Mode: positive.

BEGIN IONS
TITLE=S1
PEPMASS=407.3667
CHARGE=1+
55.055 144 C4H7+
67.055 259 C5H7+
69.071 261 C5H9+
79.055 168 C6H7+
81.070 581 C6H9+
83.086 127 C6H11+
91.055 186 C7H7+
93.070 376 C7H9+
95.086 999 C7H11+
105.070 504 C8H9+
107.086 682 C8H11+
109.101 682 C8H13+
119.086 673 C9H11+
121.101 585 C9H13+
123.117 356 C9H15+
133.101 620 C10H13+
135.117 488 C10H15+
137.132 177 C10H17+
145.101 164 C11H13+
147.117 440 C11H15+
149.132 231 C11H17+
159.117 184 C12H15+
161.132 425 C12H17+
163.148 135 C12H19+
173.132 146 C13H17+
175.148 222 C13H19+
177.164 198 C13H21+
187.148 120 C14H19+
189.164 246 C14H21+
191.179 249 C14H23+
201.163 219 C15H21+
203.179 324 C15H23+
215.179 125 C16H23+
217.195 611 C16H25+
229.195 124 C17H25+
407.367 969 C30H47+ precursor
END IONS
The ion is C30H47+. Collision energy 27.5.

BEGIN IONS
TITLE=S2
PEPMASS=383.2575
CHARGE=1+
67.055 328 C5H7+
69.034 157 C4H5O+
79.055 321 C6H7+
81.070 355 C6H9+
91.055 460 C7H7+
93.070 999 C7H9+
95.050 288 C6H7O+
95.086 408 C7H11+
105.070 830 C8H9+
107.086 399 C8H11+
109.065 222 C7H9O+
109.101 233 C8H13+
119.086 597 C9H11+
121.065 177 C8H9O+
121.101 472 C9H13+
123.081 348 C8H11O+
131.086 271 C10H11+
133.101 280 C10H13+
135.080 260 C9H11O+
142.077 258 C11H10+•
143.085 223 C11H11+
145.101 347 C11H13+
147.080 279 C10H11O+
147.117 140 C11H15+
149.096 220 C10H13O+
151.075 448 C9H11O2+
157.101 382 C12H13+
159.117 142 C12H15+
161.096 209 C11H13O+
165.091 483 C10H13O2+
175.112 163 C12H15O+
185.132 153 C14H17+
203.143 325 C14H19O+
207.137 141 C13H19O2+
221.153 880 C14H21O2+
383.258 673 C25H35O3+ precursor
END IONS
Likely formula C25H34O3 ([M+H]+, ion C25H35O3+). Class: Prenol lipids. Collision energy 27.5.
Possible structures for C25H34O3 [M+H]+ (probability): 0.25 5,6-epoxy-3-hydroxy-5,6-dihydro-12'-apo-beta-caroten-12'-al, CC(C=O)=CC=CC=C(C)C=CC=C(C)C=CC12OC1(C)CC(O)CC2(C)C; 0.04 CC(C=O)=CC=CC=C(C)C=CC=C(C)C=C=C1C(C)(C)CC(O)CC1(C)O; 0.03 CC(C=CC=C(C)C=CC1=C(C)C(=O)C(O)CC1(C)C)=CC=CC=C(C)CO (in silico); 0.68 something else

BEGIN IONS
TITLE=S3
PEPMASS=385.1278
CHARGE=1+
67.055 26 C5H7+
69.071 31 C5H9+
79.055 56 C6H7+
81.070 26 C6H9+
95.049 22 C6H7O+
97.065 113 C6H9O+
109.065 34 C7H9O+
137.060 376 C8H9O2+
139.039 60 C7H7O3+
153.018 33 C7H5O4+
161.060 35 C10H9O2+
201.090 24 C13H13O2+
229.086 22 C14H13O3+
235.096 179 C13H15O4+
241.050 26 C14H9O4+
270.053 36
298.047 322 C16H10O6+•
313.070 532 C17H13O6+ (loss of C4H8O)
314.074 26
325.071 53 C18H13O6+ (loss of C3H8O)
325.142 24
337.069 30
341.175 29
352.093 51
367.117 117 C21H19O6+ (loss of H2O)
367.155 28
385.128 999 C21H21O7+ precursor
END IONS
Likely formula C21H20O7 ([M+H]+, ion C21H21O7+). Collision energy 27.5.
Possible structures for C21H20O7 [M+H]+ (probability): 0.17 Licopyranocoumarin, COc1c2c(cc3oc(=O)c(-c4ccc(O)cc4O)cc13)OC(C)(CO)CC2; 0.83 something else

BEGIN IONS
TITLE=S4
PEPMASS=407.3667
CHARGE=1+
55.055 142 C4H7+
67.055 280 C5H7+
69.071 249 C5H9+
79.055 128 C6H7+
81.070 626 C6H9+
83.086 129 C6H11+
91.055 159 C7H7+
93.070 273 C7H9+
95.086 999 C7H11+
105.070 328 C8H9+
107.086 428 C8H11+
109.101 640 C8H13+
119.086 407 C9H11+
121.101 349 C9H13+
123.117 317 C9H15+
133.101 408 C10H13+
135.117 226 C10H15+
137.132 187 C10H17+
145.101 186 C11H13+
147.117 255 C11H15+
149.132 163 C11H17+
159.117 227 C12H15+
161.132 229 C12H17+
163.148 154 C12H19+
173.132 147 C13H17+
175.148 131 C13H19+
177.164 161 C13H21+
189.164 216 C14H21+
191.179 184 C14H23+
201.164 167 C15H21+
203.179 267 C15H23+
217.195 234 C16H25+
229.195 166 C17H25+
255.210 150 C19H27+
269.226 131 C20H29+
407.367 929 C30H47+ precursor
END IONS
The ion is C30H47+. Collision energy 27.5.

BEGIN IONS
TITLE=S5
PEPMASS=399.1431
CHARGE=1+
79.055 262 C6H7+
81.070 54 C6H9+
91.055 48 C7H7+
95.050 41 C6H7O+
107.049 600 C7H7O+
124.052 113 C7H8O2+•
125.060 81 C7H9O2+
152.047 49
167.070 999 C9H11O3+
179.070 64 C10H11O3+
217.086 100 C13H13O3+
219.065 41 C12H11O4+
245.081 153 C14H13O4+
296.294 199
399.143 765 C22H23O7+ precursor
END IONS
Likely formula C22H22O7 ([M+H]+, ion C22H23O7+). Class: Isoflavonoids. Collision energy 27.5.
Possible structures for C22H22O7 [M+H]+ (probability): 0.05 COc1cc(C2COc3c4c(cc(O)c3C2=O)OC(C)(C)C=C4)c(OC)cc1O (in silico); 0.04 COc1cc(C2COc3cc4c(c(O)c3C2=O)C=CC(C)(C)O4)c(OC)cc1O (in silico); 0.03 C=C(C)C1Cc2c(cc3c(c2O)C(=O)C(c2cc(OC)c(O)cc2OC)CO3)O1 (in silico); 0.88 something else

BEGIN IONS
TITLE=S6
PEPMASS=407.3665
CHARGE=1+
55.055 126 C4H7+
67.055 187 C5H7+
69.071 218 C5H9+
79.055 114 C6H7+
81.070 508 C6H9+
93.070 261 C7H9+
95.086 827 C7H11+
105.070 293 C8H9+
107.086 381 C8H11+
109.101 496 C8H13+
119.086 364 C9H11+
121.101 326 C9H13+
123.117 260 C9H15+
133.101 328 C10H13+
135.117 203 C10H15+
137.132 173 C10H17+
145.101 144 C11H13+
147.117 223 C11H15+
149.132 166 C11H17+
159.117 179 C12H15+
161.132 231 C12H17+
163.148 125 C12H19+
175.148 107 C13H19+
177.164 169 C13H21+
187.148 128 C14H19+
189.163 184 C14H21+
191.179 173 C14H23+
201.164 207 C15H21+
203.179 279 C15H23+
215.180 128 C16H23+
217.195 233 C16H25+
229.195 105 C17H25+
255.210 105 C19H27+
257.226 94 C19H29+
269.226 114 C20H29+
407.367 999 C30H47+ precursor
END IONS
The ion is C30H47+. Collision energy 27.5.

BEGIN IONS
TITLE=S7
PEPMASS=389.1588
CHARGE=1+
55.019 437 C3H3O+
65.039 123 C5H5+
79.055 108 C6H7+
85.029 91 C4H5O2+
95.050 98 C6H7O+
103.054 177 C8H7+
107.050 156 C7H7O+
123.044 102 C7H7O2+
129.070 157 C10H9+
131.049 238 C9H7O+
137.060 553 C8H9O2+
149.059 142 C9H9O2+
157.065 125 C11H9O+
163.075 108 C10H11O2+
167.070 333 C9H11O3+
171.065 91 C8H11O4+
174.068 135 C11H10O2+•
175.075 215 C11H11O2+
177.054 403 C10H9O3+
181.049 999 C9H9O4+
183.065 102 C9H11O4+
189.091 335 C12H13O2+
201.091 88 C13H13O2+
209.081 604 C11H13O4+
217.086 109 C13H13O3+
218.072 94
219.080 85
219.101 376 C13H15O3+
249.091 133
261.090 114 C18H13O2+
277.086 297 C18H13O3+
309.112 118 C19H17O4+ (loss of C2H8O3)
321.110 89
339.123 378 C20H19O5+ (loss of CH6O2)
371.148 370 C21H23O6+ (loss of H2O)
389.159 428 C21H25O7+ precursor
END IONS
The ion is C21H25O7+. Class: Furanoid lignans. Collision energy 27.5.

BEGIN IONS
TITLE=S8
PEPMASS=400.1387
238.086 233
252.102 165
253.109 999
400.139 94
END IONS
Unknown. Collision energy 27.5.

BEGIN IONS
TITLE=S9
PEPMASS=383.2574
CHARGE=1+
55.055 188 C4H7+
67.055 440 C5H7+
69.034 182 C4H5O+
79.055 342 C6H7+
81.070 368 C6H9+
91.055 460 C7H7+
93.070 999 C7H9+
95.050 270 C6H7O+
95.086 385 C7H11+
105.070 887 C8H9+
107.086 387 C8H11+
109.065 292 C7H9O+
109.101 344 C8H13+
119.086 542 C9H11+
121.065 170 C8H9O+
121.101 438 C9H13+
123.080 328 C8H11O+
131.085 365 C10H11+
133.101 344 C10H13+
135.080 247 C9H11O+
142.078 203 C11H10+•
143.085 250 C11H11+
145.101 382 C11H13+
147.080 258 C10H11O+
147.117 169 C11H15+
149.096 192 C10H13O+
151.075 447 C9H11O2+
157.101 404 C12H13+
159.117 183 C12H15+
161.096 199 C11H13O+
165.091 496 C10H13O2+
175.111 208 C12H15O+
185.132 185 C14H17+
203.143 315 C14H19O+
221.153 942 C14H21O2+
383.257 611 C25H35O3+ precursor
END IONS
Likely formula C25H34O3 ([M+H]+, ion C25H35O3+). Class: Prenol lipids. Collision energy 27.5.
Possible structures for C25H34O3 [M+H]+ (probability): 0.25 5,6-epoxy-3-hydroxy-5,6-dihydro-12'-apo-beta-caroten-12'-al, CC(C=O)=CC=CC=C(C)C=CC=C(C)C=CC12OC1(C)CC(O)CC2(C)C; 0.04 CC(C=O)=CC=CC=C(C)C=CC=C(C)C=C=C1C(C)(C)CC(O)CC1(C)O; 0.03 CC(C=CC=C(C)C=CC1=C(C)C(=O)C(O)CC1(C)C)=CC=CC=C(C)CO (in silico); 0.68 something else

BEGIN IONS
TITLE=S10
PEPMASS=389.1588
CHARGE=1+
55.019 339 C3H3O+
65.039 75 C5H5+
67.055 57 C5H7+
69.955 73
79.055 58 C6H7+
81.070 58 C6H9+
85.029 74 C4H5O2+
91.055 49 C7H7+
95.050 45 C6H7O+
95.086 42 C7H11+
97.065 67 C6H9O+
103.054 156 C8H7+
107.049 85 C7H7O+
117.070 44 C9H9+
121.065 43 C8H9O+
125.060 40 C7H9O2+
129.070 92 C10H9+
131.049 175 C9H7O+
137.060 323 C8H9O2+
145.065 50 C10H9O+
149.059 96 C9H9O2+
157.065 80 C11H9O+
163.075 72 C10H11O2+
167.070 225 C9H11O3+
171.064 78 C8H11O4+
175.075 156 C11H11O2+
177.054 427 C10H9O3+
181.049 999 C9H9O4+
189.090 96 C12H13O2+
209.081 579 C11H13O4+
217.086 55 C13H13O3+
277.086 56 C18H13O3+
339.123 56 C20H19O5+ (loss of CH6O2)
371.149 101 C21H23O6+ (loss of H2O)
389.159 434 C21H25O7+ precursor
END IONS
The ion is C21H25O7+. Collision energy 27.5.

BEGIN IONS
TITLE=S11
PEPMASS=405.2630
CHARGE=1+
55.055 360 C4H7+
67.055 784 C5H7+
69.034 289 C4H5O+
69.071 324 C5H9+
79.055 662 C6H7+
81.034 293 C5H5O+
81.070 812 C6H9+
83.050 158 C5H7O+
91.055 749 C7H7+
93.070 748 C7H9+
95.050 177 C6H7O+
95.086 622 C7H11+
105.070 811 C8H9+
107.086 464 C8H11+
109.101 262 C8H13+
117.070 409 C9H9+
119.086 580 C9H11+
121.101 306 C9H13+
129.070 247 C10H9+
131.085 479 C10H11+
133.101 423 C10H13+
135.117 230 C10H15+
143.085 258 C11H11+
145.101 422 C11H13+
147.117 309 C11H15+
157.101 235 C12H13+
159.117 390 C12H15+
161.132 151 C12H17+
169.101 148 C13H13+
171.117 204 C13H15+
173.132 245 C13H17+
301.216 159 C20H29O2+
351.230 151
369.242 564 C24H33O3+ (loss of 2 H2O)
387.252 436 C24H35O4+ (loss of H2O)
405.263 999 C24H37O5+ precursor
END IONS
The ion is C24H37O5+. Collision energy 27.5.

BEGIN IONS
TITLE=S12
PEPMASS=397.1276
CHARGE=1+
67.055 27 C5H7+
69.071 32 C5H9+
79.055 41 C6H7+
81.071 19 C6H9+
97.065 210 C6H9O+
137.023 94 C7H5O3+
147.044 13 C9H7O2+
149.023 14 C8H5O3+
150.031 24 C8H6O3+•
187.039 16 C11H7O3+
200.047 56 C12H8O3+•
211.039 19 C13H7O3+
213.054 14 C13H9O3+
215.034 22 C12H7O4+
228.041 47 C13H8O4+•
239.034 39
243.065 65 C14H11O4+
255.066 15 C15H11O4+
256.038 19
257.045 15 C14H9O5+
268.036 35 C15H8O5+•
269.044 32 C15H9O5+
269.080 18 C16H13O4+
271.060 124 C15H11O5+
283.060 19 C16H11O5+
285.039 45 C15H9O6+
286.047 115 C15H10O6+•
297.075 109 C17H13O5+
299.054 60 C16H11O6+ (loss of C6H10O)
300.061 17
301.070 52 C16H13O6+ (loss of C6H8O)
311.055 33 C17H11O6+ (loss of C5H10O)
325.105 23
353.101 45 C20H17O6+ (loss of C2H4O)
382.104 23 C21H18O7+•
397.128 999 C22H21O7+ precursor
END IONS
The ion is C22H21O7+. Collision energy 27.5.
